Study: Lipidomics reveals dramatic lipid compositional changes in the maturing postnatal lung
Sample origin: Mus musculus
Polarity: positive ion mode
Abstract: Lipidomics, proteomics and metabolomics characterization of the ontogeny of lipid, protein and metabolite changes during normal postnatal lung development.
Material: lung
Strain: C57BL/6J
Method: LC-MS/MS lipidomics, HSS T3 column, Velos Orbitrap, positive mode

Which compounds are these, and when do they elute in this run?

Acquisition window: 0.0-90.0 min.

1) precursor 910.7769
[91.054, 52] C7H7+; [93.069, 48] C7H9+; [95.085, 100] C7H11+
[97.101, 30] C7H13+; [105.069, 40] C8H9+; [107.085, 36] C8H11+
[109.101, 83] C8H13+; [117.069, 39] C9H9+; [119.085, 51] C9H11+
[121.100, 52] C9H13+; [123.116, 30] C9H15+; [131.085, 64] C10H11+
[133.101, 48] C10H13+; [135.116, 52] C10H15+; [145.100, 43] C11H13+
[201.162, 49] C15H21+; [313.273, 45] C19H37O3+; [563.500, 91] C36H67O4+
[577.515, 84] C37H69O4+; [611.500, 58] C40H67O4+; [625.515, 45] C41H69O4+
[637.515, 76] C42H69O4+
Level 3: TG 55:6 | C58H100O6 | [M+NH4]+. Elutes at 69.5 min.

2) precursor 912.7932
[91.054, 36] C7H7+; [93.069, 28] C7H9+; [95.085, 71] C7H11+
[97.101, 26] C7H13+; [109.101, 59] C8H13+; [117.069, 29] C9H9+
[119.085, 43] C9H11+; [121.100, 37] C9H13+; [123.116, 33] C9H15+
[131.085, 43] C10H11+; [133.100, 37] C10H13+; [135.116, 24] C10H15+
[145.100, 31] C11H13+; [159.116, 26] C12H15+; [201.162, 32] C15H21+
[203.178, 35] C15H23+; [313.251, 27] C22H33O+; [313.272, 28] C19H37O3+
[565.515, 100] C36H69O4+; [591.530, 72] C38H71O4+; [625.514, 71] C41H69O4+
[639.530, 92] C42H71O4+
Lipid: TG 55:5 (C58H102O6, [M+NH4]+). Sum composition; the individual chains are not resolved. Elutes at 70.3 min.

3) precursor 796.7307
[495.458, 13]; [523.471, 100] C33H63O4+; [524.328, 2]
[551.507, 45]; [579.536, 6]
C49H98NO6+; most likely C49H94O6 as [M+NH4]+. No structure assigned. Class: Glycerolipids. Elutes at 69.9 min.

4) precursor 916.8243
[93.069, 10] C7H9+; [95.085, 49] C7H11+; [97.101, 19] C7H13+
[109.101, 35] C8H13+; [111.116, 11] C8H15+; [121.100, 19] C9H13+
[123.116, 25] C9H15+; [135.116, 22] C10H15+; [137.131, 12] C10H17+
[149.131, 11] C11H17+; [263.235, 13] C18H31O+; [265.251, 18] C18H33O+
[591.530, 26] C38H71O4+; [593.546, 12] C38H73O4+; [601.514, 48] C39H69O4+
[603.531, 51] C39H71O4+; [605.542, 9]; [615.531, 40] C40H71O4+
[617.546, 100] C40H73O4+; [619.562, 79] C40H75O4+; [629.546, 26] C41H73O4+
[643.561, 34] C42H75O4+
triacylglycerol; TG 55:3; C58H106O6; [M+NH4]+. Elutes at 71.3 min.

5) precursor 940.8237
[91.054, 47] C7H7+; [93.069, 36] C7H9+; [95.085, 100] C7H11+
[105.069, 46] C8H9+; [109.100, 68] C8H13+; [111.117, 29] C8H15+
[117.069, 46] C9H9+; [119.085, 47] C9H11+; [121.100, 37] C9H13+
[131.085, 52] C10H11+; [133.100, 35] C10H13+; [143.084, 27] C11H11+
[145.100, 37] C11H13+; [203.178, 57] C15H23+; [269.225, 28] C20H29+
[333.274, 32]; [593.551, 32] C41H71NO+•; [594.551, 66]
[619.562, 51] C40H75O4+; [620.563, 90]; [626.521, 41] C41H70O4+•
[940.825, 29] C60H110NO6+ precursor
The ion is C60H110NO6+. Elutes at 71.2 min.

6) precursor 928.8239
[93.069, 18] C7H9+; [95.085, 54] C7H11+; [97.101, 24] C7H13+
[105.069, 16] C8H9+; [107.085, 20] C8H11+; [109.101, 44] C8H13+
[121.100, 32] C9H13+; [123.116, 22] C9H15+; [135.116, 24] C10H15+
[163.147, 15] C12H19+; [265.251, 18] C18H33O+; [289.251, 18] C20H33O+
[341.303, 14] C21H41O3+; [551.498, 18] C35H67O4+; [577.515, 14] C37H69O4+
[579.530, 36] C37H71O4+; [603.531, 20] C39H71O4+; [605.547, 80] C39H73O4+
[627.530, 100] C41H71O4+; [629.546, 68] C41H73O4+; [631.562, 20] C41H75O4+
[655.562, 75] C43H75O4+
[M+NH4]+ of TG 56:4, C59H106O6 (rule-based lipid annotation). Only the total of carbons and double bonds is known. Elutes at 71.1 min.

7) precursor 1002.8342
[91.054, 73] C7H7+; [93.069, 63] C7H9+; [95.085, 100] C7H11+
[105.069, 65] C8H9+; [107.085, 52] C8H11+; [109.100, 69] C8H13+
[117.069, 41] C9H9+; [119.085, 59] C9H11+; [121.100, 70] C9H13+
[123.116, 26] C9H15+; [131.085, 78] C10H11+; [133.100, 52] C10H13+
[135.116, 49] C10H15+; [145.100, 40] C11H13+; [147.116, 26] C11H15+
[159.116, 32] C12H15+; [161.131, 34] C12H17+; [201.162, 33] C15H21+
[333.276, 57] C22H37O2+; [334.280, 31]; [653.544, 40] C43H73O4+
[655.560, 39] C43H75O4+
Lipid: TG 62:9 (C65H108O6, [M+NH4]+). Only the total of carbons and double bonds is known. Elutes at 70.3 min.

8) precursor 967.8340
[603.694, 6]; [604.566, 6]; [605.596, 19]
[606.645, 32]; [617.678, 5]; [618.596, 8] C44H76N+
[619.495, 8]; [620.544, 5]; [621.548, 14]
[622.596, 10]; [629.684, 5]; [651.585, 6] C41H79O5+
[652.740, 7]; [654.749, 5]; [665.622, 5] C46H81O2+
[666.582, 15] C44H76NO3+; [668.674, 13]; [693.570, 5] C41H77N2O6+
[694.676, 8]; [932.806, 34] C61H106NO5+ loss of H2O + NH3; [949.859, 32]
[950.835, 100] C61H110N2O5+•
The ion is C61H111N2O6+. Another ion of the same compound would help confirm this. Elutes at 70.4 min.
